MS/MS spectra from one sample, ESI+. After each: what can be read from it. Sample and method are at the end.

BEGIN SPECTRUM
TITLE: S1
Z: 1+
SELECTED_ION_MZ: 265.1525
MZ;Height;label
72.0829;15;
84.0812;26;
89.0376;27;C7H5+ (loss of C7H16N2O3)
103.0555;17;
104.0539;31;
105.0713;24;
106.0431;20;
110.0735;18;
117.0339;219;C8H5O+ (loss of C6H16N2O2)
119.0876;12;
120.0783;20;
121.0675;16;
123.0449;81;
133.1007;12;
134.0328;37;
135.0413;15;
145.0285;747;C9H5O2+ (loss of C5H16N2O)
146.0315;74;
147.0805;20;
149.0599;195;C9H9O2+ (loss of C5H12N2O)
150.0607;18;
159.0784;15;
162.0320;13;
168.0885;13;
172.0896;21;
175.0787;22;
177.0546;1000;C10H9O3+ (loss of C4H12N2)
178.0578;95;
222.1125;20;
248.1269;14;C14H18NO3+ (loss of NH3)
END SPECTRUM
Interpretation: Formula C14H20N2O3, ion [M+H]+. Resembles Feruloylputrescine (COc1cc(C=CC(=O)NCCCCN)ccc1O) but not peak for peak; possibly an isomer. (Phenylpropanoids and polyketides > Cinnamic acids and derivatives). Retention 1.9 min.

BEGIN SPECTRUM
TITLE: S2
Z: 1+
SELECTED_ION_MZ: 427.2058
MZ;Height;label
145.0285;197;C9H5O2+
150.0905;76;C9H12NO+
159.0848;38;
167.1174;43;C9H15N2O+
177.0545;1000;C10H9O3+
178.0588;138;
183.1199;39;
187.1135;53;
198.1140;93;
201.1252;50;
203.1087;40;
216.1232;171;C10H18NO4+
229.1226;48;C15H17O2+ (loss of C5H14N2O6)
247.1318;82;C15H19O3+ (loss of C5H12N2O5)
248.1315;72;
265.1445;144;C15H21O4+ (loss of C5H10N2O4)
266.1492;40;
341.1425;38;
343.1647;301;C19H23N2O4+ (loss of CH8O4)
344.1655;45;
373.1770;74;C20H25N2O5+ (loss of 3 H2O)
391.1740;58;
END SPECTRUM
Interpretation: C20H31N2O8+; most likely C20H30N2O8 as [M+H]+. No structure assigned. Likely class: Cinnamic acids and derivatives. (p = 0.92). Retention 2.0 min.
Possible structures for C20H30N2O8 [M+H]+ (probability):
  COc1cc(C=CC(=O)NCCCCNCC(=O)C(O)C(O)C(O)CO)ccc1O (in silico) 0.21
  other 0.79

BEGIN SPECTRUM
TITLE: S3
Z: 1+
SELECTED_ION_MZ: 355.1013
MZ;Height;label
70.0660;17;
117.0323;50;C8H5O+
135.0432;183;C8H7O2+
145.0280;133;C9H5O2+
156.0813;32;
163.0388;1000;C9H7O3+ (loss of C7H12O6)
164.0408;74;
181.0468;16;
229.0979;16;
END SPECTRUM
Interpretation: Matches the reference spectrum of Chlorogenic Acid. Formula C16H18O9, ion [M+H]+, structure O=C(C=Cc1ccc(O)c(O)c1)OC1CC(O)(C(=O)O)CC(O)C1O. The isomer Cryptochlorogenic acid (O=C(C=Cc1ccc(O)c(O)c1)OC1C(O)CC(O)(C(=O)O)CC1O) fits about as well. Compound class: Organooxygen compounds. Retention 2.2 min.

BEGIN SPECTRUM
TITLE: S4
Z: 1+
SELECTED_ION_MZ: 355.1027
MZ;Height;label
107.0480;22;
117.0357;42;
129.1033;23;
135.0180;21;
135.0428;160;C8H7O2+
145.0283;148;C9H5O2+
156.0799;98;
163.0387;1000;C9H7O3+ (loss of C7H12O6)
164.0424;159;
177.0565;22;
181.0523;24;
205.0481;69;
206.0576;22;
235.0600;38;
301.0641;27;
END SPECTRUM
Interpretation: Neutral formula C16H18O9 ([M+H]+); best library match Chlorogenic Acid, SMILES O=C(C=Cc1ccc(O)c(O)c1)OC1CC(O)(C(=O)O)CC(O)C1O. The spectrum does not separate it from Cryptochlorogenic acid (O=C(C=Cc1ccc(O)c(O)c1)OC1C(O)CC(O)(C(=O)O)CC1O). Belongs to Organic oxygen compounds > Organooxygen compounds. Retention 2.3 min.

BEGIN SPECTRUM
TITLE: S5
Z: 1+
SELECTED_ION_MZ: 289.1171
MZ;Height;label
129.1019;60;
130.0643;52;C9H8N+ (loss of C6H9NO4)
132.0842;31;
144.0812;42;C10H10N+ (loss of C5H7NO4)
146.0583;35;
155.0711;43;C8H11O3+ (loss of C7H6N2O)
156.0789;105;
167.0723;58;
168.0805;164;C12H10N+ (loss of C3H7NO4)
169.0855;54;
170.0961;1000;C12H12N+ (loss of C3H5NO4)
171.0994;163;
180.0810;195;C13H10N+ (loss of C2H7NO4)
181.0857;56;
182.0953;38;
184.0773;30;
188.0708;46;C11H10NO2+ (loss of C4H7NO2)
198.0930;91;
208.0846;58;
210.0919;95;C14H12NO+ (loss of CH5NO3)
212.0645;35;
216.1013;340;C13H14NO2+ (loss of C2H3NO2)
217.1099;46;
225.1036;35;
226.0850;86;C14H12NO2+ (loss of CH5NO2)
254.0829;29;
272.0915;55;C15H14NO4+ (loss of NH3)
END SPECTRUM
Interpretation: C15H17N2O4+; most likely C15H16N2O4 as [M+H]+. No structure assigned. (p = 0.99). Retention 2.7 min.
Possible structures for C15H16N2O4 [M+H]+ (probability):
  O=C(O)CCC1NC(C(=O)O)Cc2c1[nH]c1ccccc21 0.49
  O=C(O)CCC1(C(=O)O)NCCc2c1[nH]c1ccccc21 0.09
  other 0.42

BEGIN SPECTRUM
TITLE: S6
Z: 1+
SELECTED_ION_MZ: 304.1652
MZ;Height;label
72.0832;151;
84.0824;51;
86.0963;88;C5H12N+
91.0561;55;
110.0714;103;C5H8N3+ (loss of C11H14O3)
129.1051;72;
130.0663;104;
132.0795;135;C9H10N+ (loss of C7H12N2O3)
136.0754;49;C8H10NO+ (loss of C8H12N2O2)
144.0815;142;C10H10N+ (loss of C6H12N2O3)
146.0599;354;C9H8NO+ (loss of C7H14N2O2)
159.0896;195;
160.0767;46;
188.0707;1000;C11H10NO2+ (loss of C5H12N2O)
189.0738;73;
195.0874;127;
205.0973;133;C11H13N2O2+ (loss of C5H9NO)
219.0198;48;
241.0945;88;
242.1041;51;
285.1239;105;
287.1360;71;C16H19N2O3+ (loss of NH3)
END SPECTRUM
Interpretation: [M+H]+ of C16H21N3O3. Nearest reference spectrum Val-trp, CC(C)C(N)C(=O)NC(Cc1c[nH]c2ccccc12)C(=O)O; the fit is partial, so an isomer is as likely. Belongs to Organic acids and derivatives > Carboxylic acids and derivatives. Retention 2.9 min.

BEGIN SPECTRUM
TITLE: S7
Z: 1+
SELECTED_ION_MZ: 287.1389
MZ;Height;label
84.0817;18;
120.0805;18;
147.0436;25;
169.0733;19;
170.0953;24;
181.0761;59;C12H9N2+ (loss of C4H10O3)
182.0844;212;C12H10N2+•
183.0899;45;
193.0762;143;C13H9N2+ (loss of C3H10O3)
195.0884;108;C10H13NO3+•
196.0874;17;
197.0679;51;
198.0711;17;
206.0837;155;C14H10N2+•
207.0910;145;C14H11N2+ (loss of C2H8O3)
208.0985;416;C14H12N2+•
209.1063;517;C14H13N2+ (loss of C2H6O3)
210.1069;54;
211.1241;20;
219.0913;70;C15H11N2+ (loss of CH8O3)
220.0988;41;
221.1060;68;C15H13N2+ (loss of CH6O3)
222.1094;30;
223.1221;76;C15H15N2+ (loss of CH2O2 + H2O)
232.0976;28;
233.1069;221;C16H13N2+ (loss of 3 H2O)
234.1103;34;
251.1164;267;C16H15N2O+ (loss of 2 H2O)
252.1201;77;
253.1219;17;
269.1284;1000;C16H17N2O2+ (loss of H2O)
270.1318;205;
271.1314;18;
287.1406;54;C16H19N2O3+ (precursor)
END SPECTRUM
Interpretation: C16H19N2O3+; most likely C16H18N2O3 as [M+H]+. No structure assigned. Likely class: Harmala alkaloids. (p = 1.00). Retention 3.2 min.
Possible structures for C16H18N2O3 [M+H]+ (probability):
  5-(9H-pyrido[3,4-b]indol-1-yl)pentane-1,2,5-triol, OCC(O)CCC(O)c1nccc2c1[nH]c1ccccc12 (in silico) 0.07
  CC(C(O)CO)C(O)c1nccc2c1[nH]c1ccccc12 (in silico) 0.05
  OCC(O)C(O)CCc1nccc2c1[nH]c1ccccc12 (in silico) 0.03
  other 0.85

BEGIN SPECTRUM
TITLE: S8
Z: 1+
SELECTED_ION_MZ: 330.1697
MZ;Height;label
70.0677;21;
84.0819;55;
86.0970;25;
105.0327;35;
115.0548;49;C9H7+
120.0789;38;
122.0362;29;
129.1003;48;
137.0598;556;C8H9O2+ (loss of C11H15NO2)
138.0633;48;
143.0490;264;C10H7O+ (loss of C9H17NO3)
149.0598;148;C9H9O2+ (loss of C10H15NO2)
151.0764;102;
160.0523;40;
173.1266;27;
175.0750;260;C11H11O2+ (loss of C8H13NO2)
176.0790;26;
177.0798;78;
178.0850;36;
179.0866;42;
192.1014;1000;C11H14NO2+ (loss of C8H10O2)
193.1050;126;
195.0789;42;C14H11O+ (loss of C5H13NO3)
207.0787;64;
226.1523;31;
227.1048;50;C15H15O2+ (loss of C4H9NO2)
235.0745;35;C16H11O2+ (loss of C3H13NO2)
239.1057;82;C16H15O2+ (loss of C3H9NO2)
252.0764;20;
255.1017;31;C16H15O3+ (loss of C3H9NO)
267.1037;69;
284.1042;21;
287.1286;24;C17H19O4+ (loss of C2H5N)
299.1248;120;C18H19O4+ (loss of CH5N)
300.1304;22;
330.1715;122;C19H24NO4+ (precursor)
END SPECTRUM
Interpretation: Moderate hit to Reticuline, COc1ccc(CC2c3cc(O)c(OC)cc3CCN2C)cc1O; C19H23NO4 as [M+H]+. The formula is firmer than the structure. Belongs to Organoheterocyclic compounds > Isoquinolines and derivatives. Retention 3.4 min.

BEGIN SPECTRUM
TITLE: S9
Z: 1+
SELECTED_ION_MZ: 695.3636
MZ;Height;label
112.1126;6;
165.0549;6;
221.1286;9;
222.1115;234;C12H16NO3+
223.1155;32;
236.1261;7;
293.1845;126;C16H25N2O3+
294.1865;22;
457.2321;33;C25H33N2O6+
458.2345;8;
474.2587;16;C25H36N3O6+
513.3063;17;
514.3089;6;
531.3139;29;
532.3182;10;
678.3415;8;
679.3418;5;
693.3495;7;
695.3630;1000;C37H51N4O9+ (precursor)
END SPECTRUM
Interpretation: C37H51N4O9+; most likely C37H50N4O9 as [M+H]+. No structure assigned. Likely class: Phenols. (p = 0.99). Retention 3.7 min.
Possible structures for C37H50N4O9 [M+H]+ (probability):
  NCCCN(CCCCN(CCCNC(=O)CCc1ccc(O)c(O)c1)C(=O)CCc1ccc(O)c(O)c1)C(=O)CCc1ccc(O)c(O)c1 0.19
  O=C(CCc1ccc(O)c(O)c1)NCCCNCCCCN(CCCNC(=O)CCc1ccc(O)c(O)c1)C(=O)CCc1ccc(O)c(O)c1 (in silico) 0.19
  other 0.62

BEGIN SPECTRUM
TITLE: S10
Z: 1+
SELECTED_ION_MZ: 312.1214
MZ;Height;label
84.0829;45;
89.0377;68;C7H5+
91.0570;44;
103.0532;48;C8H7+
105.0280;84;
117.0322;309;C8H5O+ (loss of C10H13NO3)
123.0436;118;C7H7O2+ (loss of C11H11NO2)
131.0853;55;C10H11+ (loss of C8H7NO4)
136.0764;46;C8H10NO+ (loss of C10H8O3)
145.0277;809;C9H5O2+ (loss of C9H13NO2)
149.0579;382;
151.0382;83;C8H7O3+ (loss of C10H11NO)
177.0537;976;C10H9O3+ (loss of C8H9NO)
178.0558;100;
205.0626;227;
206.0700;49;
222.0670;154;C15H10O2+•
224.0799;51;
233.0567;235;
234.0652;78;
235.0711;108;
237.0526;50;C15H9O3+ (loss of C3H9NO)
237.0891;631;C16H13O2+ (loss of C2H5NO2)
238.0954;66;
250.0581;78;
263.0613;47;
264.0749;82;
265.0837;1000;C17H13O3+ (loss of CH5NO)
266.0858;156;
280.0685;83;
295.0961;778;C18H15O4+ (loss of NH3)
296.1042;90;
END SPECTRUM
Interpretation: The ion is C18H18NO4+. (p = 1.00). Retention 3.9 min.

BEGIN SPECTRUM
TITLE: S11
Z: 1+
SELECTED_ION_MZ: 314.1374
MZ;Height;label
91.0578;31;
93.0685;53;C7H9+
103.0541;104;C8H7+
105.0325;46;
105.0438;50;
117.0331;173;C8H5O+ (loss of C10H15NO3)
121.0641;659;C8H9O+ (loss of C10H11NO3)
122.0683;80;
134.0341;39;
137.0584;35;
145.0278;788;C9H5O2+ (loss of C9H15NO2)
146.0321;110;
147.0444;40;
149.0599;346;C9H9O2+ (loss of C9H11NO2)
150.0649;36;
177.0536;1000;C10H9O3+ feruloyl acylium
178.0563;121;
200.0672;31;
249.1008;30;
END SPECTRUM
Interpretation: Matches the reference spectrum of feruloyltyramine. Formula C18H19NO4, ion [M+H]+, structure Oc1ccc(C=CC(=O)NCCc2ccc(O)cc2)cc1OC. Compound class: Benzenoids > Phenols. Retention 4.3 min.

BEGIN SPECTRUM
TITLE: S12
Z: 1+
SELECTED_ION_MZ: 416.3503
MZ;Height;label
105.0685;37;C8H9+
145.0675;35;
147.1182;111;
161.1327;179;C12H17+
167.0702;50;
255.2105;200;C19H27+ (loss of C8H19NO2)
273.2215;147;C19H29O+ (loss of C8H17NO)
274.2255;38;
398.3405;161;C27H44NO+ (loss of H2O)
416.3500;1000;C27H46NO2+ (precursor)
END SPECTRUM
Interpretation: The ion is C27H46NO2+. Likely class: Steroids and steroid derivatives. (p = 1.00). Retention 4.6 min.

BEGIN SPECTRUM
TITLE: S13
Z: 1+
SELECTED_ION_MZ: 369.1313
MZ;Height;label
93.0681;27;
117.0326;111;C8H5O+
122.0347;26;
136.0469;25;
137.0588;490;C8H9O2+
138.0619;39;
145.0275;508;C9H5O2+
146.0272;46;
149.0596;85;C9H9O2+
150.0571;27;
161.0584;101;C10H9O2+
177.0541;1000;C10H9O3+ feruloyl acylium
178.0578;104;
179.0693;26;
225.0889;31;C15H13O2+ (loss of C6H8O4)
253.0865;101;C16H13O3+ (loss of C5H8O3)
285.1118;114;C17H17O4+ (loss of C4H4O2)
305.2215;35;
END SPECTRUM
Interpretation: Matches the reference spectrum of curcumin. Formula C21H20O6, ion [M+H]+, structure COc1cc(C=CC(=O)CC(=O)C=Cc2ccc(O)c(OC)c2)ccc1O. Compound class: Phenylpropanoids and polyketides > Diarylheptanoids. Retention 5.2 min.

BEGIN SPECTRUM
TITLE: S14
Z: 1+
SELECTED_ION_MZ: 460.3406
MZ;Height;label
93.0714;50;
121.0999;40;
124.1121;1000;C8H14N+
125.1162;102;
140.1068;68;C8H14NO+
142.1223;601;C8H16NO+
143.1081;35;
143.1263;52;
147.1117;36;
238.1418;99;C13H20NO3+
239.1477;50;
387.2060;55;
442.3258;40;
460.3413;636;C28H46NO4+ (precursor)
END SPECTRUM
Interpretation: The ion is C28H46NO4+. (p = 0.98). Retention 5.4 min.

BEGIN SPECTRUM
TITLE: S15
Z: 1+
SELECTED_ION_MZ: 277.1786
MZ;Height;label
91.0543;15;C7H7+ benzyl/tropylium
115.0544;67;C9H7+ (loss of C8H18O3)
116.0600;13;
117.0695;308;C9H9+ (loss of C8H16O3)
118.0730;24;
122.0350;17;
129.0686;19;C10H9+ (loss of C7H16O3)
131.0477;11;C9H7O+ (loss of C8H18O2)
137.0590;308;C8H9O2+ (loss of C9H16O)
138.0612;23;
143.0480;80;C10H7O+ (loss of C7H18O2)
144.0533;19;
145.0640;1000;C10H9O+ (loss of C7H16O2)
146.0679;99;
155.0609;33;
157.0636;23;
160.0509;13;
161.0605;22;C10H9O2+ (loss of C7H16O)
162.0668;319;C10H10O2+•
163.0719;55;
175.0733;55;
176.0806;22;
177.0900;823;C11H13O2+ (loss of C6H12O)
178.0928;84;
179.0689;16;
189.0895;43;C12H13O2+ (loss of C5H12O)
203.1055;10;C13H15O2+ (loss of C4H10O)
259.1700;16;C17H23O2+ (loss of H2O)
END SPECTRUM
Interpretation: [M+H-H2O]+, C17H26O4, CCCCCC(O)CC(=O)CCc1ccc(O)c(OC)c1, 6-Gingerol [level 2]. Belongs to Benzenoids / Phenols. Retention 5.7 min.

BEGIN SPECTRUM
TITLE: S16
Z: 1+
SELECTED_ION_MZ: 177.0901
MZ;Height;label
91.0258;16;
91.0545;229;C7H7+ (loss of C4H6O2)
92.0573;14;
94.0408;14;
102.0460;26;
105.0681;25;
107.0457;13;
115.0534;791;C9H7+ (loss of C2H6O2)
116.0603;122;
117.0697;1000;C9H9+ (loss of C2H4O2)
118.0722;86;
119.0478;32;
122.0348;51;
127.0534;26;
130.0410;13;
131.0484;14;
133.0640;15;
134.0706;20;
136.0539;34;
137.0583;219;C8H9O2+ (loss of C3H4)
143.0582;15;
145.0640;597;C10H9O+ (loss of CH4O)
146.0673;87;
147.0437;85;C9H7O2+ (loss of C2H6)
155.0612;90;
161.0585;17;
162.0663;22;
164.0454;64;
177.0918;93;C11H13O2+ (precursor)
END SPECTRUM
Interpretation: The ion is C11H13O2+. (p = 1.00). Retention 5.8 min.

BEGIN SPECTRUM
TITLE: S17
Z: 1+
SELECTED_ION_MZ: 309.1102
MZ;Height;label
91.0554;37;
107.0494;32;C7H7O+
119.0492;222;C8H7O+ (loss of C11H10O3)
120.0516;14;
121.0643;12;C8H9O+ (loss of C11H8O3)
131.0488;104;C9H7O+ (loss of C10H10O3)
132.0520;13;
147.0031;11;
147.0434;1000;C9H7O2+ coumaroyl acylium
148.0470;107;
182.0723;13;
189.0540;26;C11H9O3+ (loss of C8H8O)
197.0944;20;C14H13O+ (loss of C5H4O3)
210.0665;11;
225.0896;146;C15H13O2+ (loss of C4H4O2)
226.0909;22;
END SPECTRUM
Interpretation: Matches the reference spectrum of Bisdemethoxycurcumin. Formula C19H16O4, ion [M+H]+, structure O=C(C=Cc1ccc(O)cc1)CC(=O)C=Cc1ccc(O)cc1. Belongs to Phenylpropanoids and polyketides > Diarylheptanoids. Retention 6.0 min.

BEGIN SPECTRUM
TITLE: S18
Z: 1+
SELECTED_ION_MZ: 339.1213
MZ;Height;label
91.0535;27;
107.0496;16;
117.0334;43;C8H5O+
119.0494;152;C8H7O+
121.0261;11;
121.0648;21;C8H9O+
131.0030;11;
131.0483;97;C9H7O+
132.0512;14;
136.0501;39;
137.0584;57;C8H9O2+
145.0272;418;C9H5O2+ (loss of C11H14O3)
145.0643;13;C10H9O+ (loss of C10H10O4)
146.0334;35;
147.0436;1000;C9H7O2+ coumaroyl acylium
148.0468;69;
149.0141;12;
149.0582;55;C9H9O2+ (loss of C11H10O3)
151.0739;28;C9H11O2+ (loss of C11H8O3)
161.0580;27;C10H9O2+ (loss of C10H10O3)
163.0387;10;
167.0864;17;
171.0432;11;
177.0539;556;C10H9O3+ feruloyl acylium
178.0570;79;
189.0528;32;C11H9O3+ (loss of C9H10O2)
195.0786;77;C14H11O+ (loss of C6H8O4)
196.0838;22;
219.0639;18;C12H11O4+ (loss of C8H8O)
223.0741;213;C15H11O2+ (loss of C5H8O3)
224.0765;34;
240.0827;17;
255.1005;210;C16H15O3+ (loss of C4H4O2)
256.1025;30;
337.1065;14;
339.1259;14;
END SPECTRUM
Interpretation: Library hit: Demethoxycurcumin; C20H18O5; [M+H]+; COc1cc(C=CC(=O)CC(=O)C=Cc2ccc(O)cc2)ccc1O. Compound class: Phenylpropanoids and polyketides > Diarylheptanoids. Retention 6.1 min.

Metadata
Source given for the study: food metagenome
Mass spectrometer: maXis
Preparation in this study: Standard ethanol extraction; C18 reversed-phase UHPLC; Bruker maXis Impact Q-TOF, positive polarity data-dependent MS/MS.
Material: chicken from butter chicken dish, Indian
Extract: ethanol
Method: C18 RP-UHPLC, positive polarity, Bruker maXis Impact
Title: GFOP - Food - Plate5 meat
